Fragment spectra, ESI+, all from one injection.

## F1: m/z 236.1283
weak (up to 15%): 70.066 [C4H8N+] / 91.055 [C7H7+] / 120.081 [C8H10N+] / 121.085 / 172.112 [C12H14N+ (CH2O2 + H2O lost)] / 208.116 / 236.130 [C13H18NO3+ (precursor)]. medium (15 to 50%): 119.073 [C8H9N+•]. strong (over 50%): 190.123 [C12H16NO+ (CH2O2 lost)].
Annotation: Ion C13H18NO3+, likely [M+H]+ of C13H17NO3; structure open. Estimated probability 0.99. Observed at 56 s.
Candidates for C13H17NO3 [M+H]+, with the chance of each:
- CC(=O)C(C)NC(Cc1ccccc1)C(=O)O (in silico) 19%
- something else 81%

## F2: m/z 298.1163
weak (up to 15%): 74.097 [C4H12N+] / 96.044 [C5H6NO+] / 185.067 / 215.082 [C12H11N2O2+ (C2H6NNaO lost)] / 275.009 / 280.191. medium (15 to 50%): 136.062. strong (over 50%): 298.116 [C14H17N3NaO3+ (precursor)].
Annotation: The ion is C14H17N3NaO3+. This ion alone may not settle the call. Estimated probability 0.98. Observed at 56 s.

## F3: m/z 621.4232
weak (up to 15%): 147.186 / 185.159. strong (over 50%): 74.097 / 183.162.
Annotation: Unassigned. Observed at 70 s.

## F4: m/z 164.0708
weak (up to 15%): 81.945 / 91.054 [C7H7+ (C2H3NO2 lost)] / 93.070 [C7H9+ (C2HNO2 lost)] / 116.966 / 117.967 / 119.049 [C8H7O+ (CH3NO lost)] / 136.076 [C8H10NO+ (CO lost)] / 139.982 / 140.982 / 146.060 [C9H8NO+ (H2O lost)] / 147.044 [C9H7O2+ (NH3 lost)] / 147.063 / 159.055. strong (over 50%): 121.065 [C8H9O+ (HNCO lost)] / 164.071 [C9H10NO2+ (precursor)].
Annotation: Ion C9H10NO2+, likely [M+H]+ of C9H9NO2; structure open. Estimated probability 0.74. Observed at 82 s.

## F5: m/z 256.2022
weak (up to 15%): 57.071 [C4H9+] / 69.071 [C5H9+] / 71.086 [C5H11+] / 74.097 [C4H12N+] / 84.082 [C5H10N+] / 130.065 [C9H8N+] / 224.082 / 239.176 [C13H23N2O2+ (NH3 lost)] / 256.202 [C13H26N3O2+ (precursor)]. medium (15 to 50%): 86.097 [C5H12N+] / 98.097 [C6H12N+] / 211.181 [C12H23N2O+ (CH3NO lost)]. strong (over 50%): 143.118 [C7H15N2O+] / 154.159 [C10H20N+].
Annotation: The ion is C13H26N3O2+. Estimated probability 0.93. Observed at 85 s.

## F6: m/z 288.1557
weak (up to 15%): 70.066 [C4H8N+]. medium (15 to 50%): 86.097 [C5H12N+] / 105.066 [C3H9N2O2+] / 156.102 [C8H14NO2+]. strong (over 50%): 60.045 [C2H6NO+] / 130.065 [C9H8N+].
Annotation: The ion is C12H22N3O5+. This ion alone may not settle the call. Estimated probability 0.91. Observed at 86 s.

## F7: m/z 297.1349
weak (up to 15%): 217.235. medium (15 to 50%): 209.108 [C14H13N2+ (C2H4N2O2 lost)]. strong (over 50%): 252.113 [C15H14N3O+ (CH3NO lost)] / 297.135 [C16H17N4O2+ (precursor)].
Annotation: Best ion formula, uncertain: C16H17N4O2+. Estimated probability 0.67. Observed at 105 s.

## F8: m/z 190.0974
weak (up to 15%): 107.061 [C6H7N2+ (C4H5NO lost)] / 117.070 [C9H9+ (CH3N3O lost)] / 144.081 / 145.065 / 148.087 [C8H10N3+ (C2H2O lost)] / 172.074 / 173.060. medium (15 to 50%): 147.079 [C8H9N3+•]. strong (over 50%): 190.098 [C10H12N3O+ (precursor)].
Annotation: Ion C10H12N3O+, likely [M+H]+ of C10H11N3O; structure open. Estimated probability 0.99. Observed at 126 s.

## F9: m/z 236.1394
weak (up to 15%): 86.097 [C5H12N+] / 87.100 / 160.087 [C9H10N3+ (C3H8O2 lost)] / 166.098 [C8H12N3O+ (C4H6O lost)] / 180.077 [C8H10N3O2+ (C4H8 lost)] / 193.085. strong (over 50%): 194.093 [C9H12N3O2+ (C3H6 lost)] / 236.140 [C12H18N3O2+ (precursor)].
Annotation: The ion is C12H18N3O2+. Estimated probability 0.95. Observed at 133 s.

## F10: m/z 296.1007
weak (up to 15%): 65.039 [C5H5+] / 74.097 / 93.034 [C6H5O+] / 99.056 [C4H7N2O+] / 146.071 [C8H8N3+] / 150.056 [C8H8NO2+] / 152.070 [C8H10NO2+] / 153.102 [C8H13N2O+]. medium (15 to 50%): 93.058 [C6H7N+•] / 108.045 [C6H6NO+] / 136.076 [C8H10NO+] / 160.087 [C9H10N3+] / 162.066 [C8H8N3O+] / 188.081 / 194.039. strong (over 50%): 134.060 [C8H8NO+] / 198.022 / 296.101 [C14H15N3NaO3+ (precursor)].
Annotation: The ion is C14H15N3NaO3+. This ion alone may not settle the call. Estimated probability 0.97. Observed at 142 s.

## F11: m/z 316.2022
weak (up to 15%): 74.097 [C4H12N+] / 110.060 [C6H8NO+] / 120.044 [C7H6NO+] / 137.071 [C7H9N2O+] / 144.081 [C10H10N+] / 169.133 [C9H17N2O+] / 199.123 [C13H15N2+] / 243.113 [C14H15N2O2+ (C4H11N lost)]. medium (15 to 50%): 184.112 [C13H14N+]. strong (over 50%): 229.134 [C14H17N2O+ (C4H9NO lost)].
Annotation: Formula only (level 4): C18H25N3O2, [M+H]+. Observed at 195 s.

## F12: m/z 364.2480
weak (up to 15%): 60.045 [C2H6NO+] / 67.055 [C5H7+] / 74.097 [C4H12N+] / 80.949 / 81.070 [C6H9+] / 105.070 [C8H9+] / 119.085 [C9H11+] / 198.895. medium (15 to 50%): 106.050 [C3H8NO3+]. strong (over 50%): 120.081 [C8H10N+] / 166.087 [C9H12NO2+].
Annotation: Ion C21H34NO4+, likely [M+H]+ of C21H33NO4; structure open. Estimated probability 0.94. Observed at 249 s.
Candidates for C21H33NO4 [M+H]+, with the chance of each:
- 2-(12-hydroxydodecanoylamino)-3-phenylpropanoic acid, O=C(CCCCCCCCCCCO)NC(Cc1ccccc1)C(=O)O 8%
- something else 92%

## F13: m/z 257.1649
weak (up to 15%): 80.948 / 200.095. strong (over 50%): 201.102 [C12H13N2O+ (C4H8 lost)] / 257.165 [C16H21N2O+ (precursor)].
Annotation: Ion C16H21N2O+, likely [M+H]+ of C16H20N2O; structure open. Estimated probability 0.85. Observed at 286 s.

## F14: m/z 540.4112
weak (up to 15%): 99.081 [C6H11O+] / 115.075 [C6H11O2+] / 132.887 / 184.049 / 197.188. medium (15 to 50%): 59.050 [C3H7O+] / 74.097 / 157.122 [C9H17O2+]. strong (over 50%): 57.034 [C3H5O+].
Annotation: The ion is C27H58NO9+. Estimated probability 0.95. Observed at 289 s.

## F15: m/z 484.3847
weak (up to 15%): 54.945 / 58.062 / 83.086 [C6H11+] / 89.903 / 177.112 [C8H17O4+] / 264.721 / 303.323 / 423.251 / 480.897. medium (15 to 50%): 57.071 [C4H9+] / 71.086 [C5H11+] / 74.097 / 85.102 [C6H13+] / 133.086 [C6H13O3+] / 218.040. strong (over 50%): 89.060 [C4H9O2+].
Annotation: The ion is C24H54NO8+. Class: Organooxygen compounds. Estimated probability 0.92. Observed at 301 s.

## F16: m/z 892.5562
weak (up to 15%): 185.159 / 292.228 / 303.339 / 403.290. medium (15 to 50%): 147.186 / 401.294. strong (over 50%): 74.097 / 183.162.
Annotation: No confident match or formula. Observed at 336 s.

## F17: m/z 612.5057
weak (up to 15%): 50.050 / 54.930 / 57.022 / 73.065 [C4H9O+] / 83.086 [C6H11+] / 105.126 / 143.894 / 177.113 / 219.278 / 263.060. medium (15 to 50%): 57.071 [C4H9+] / 71.086 [C5H11+] / 74.097 / 85.102 [C6H13+] / 133.086 / 219.252. strong (over 50%): 89.060.
Annotation: The ion is C32H70NO9+. Class: Organooxygen compounds. Estimated probability 0.99. Observed at 346 s.

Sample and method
Organism or sample type: Bacillus subtilis
Treatment: sulfamethoxazole
Study: ChemProp2-Xenobiotic Metabolism
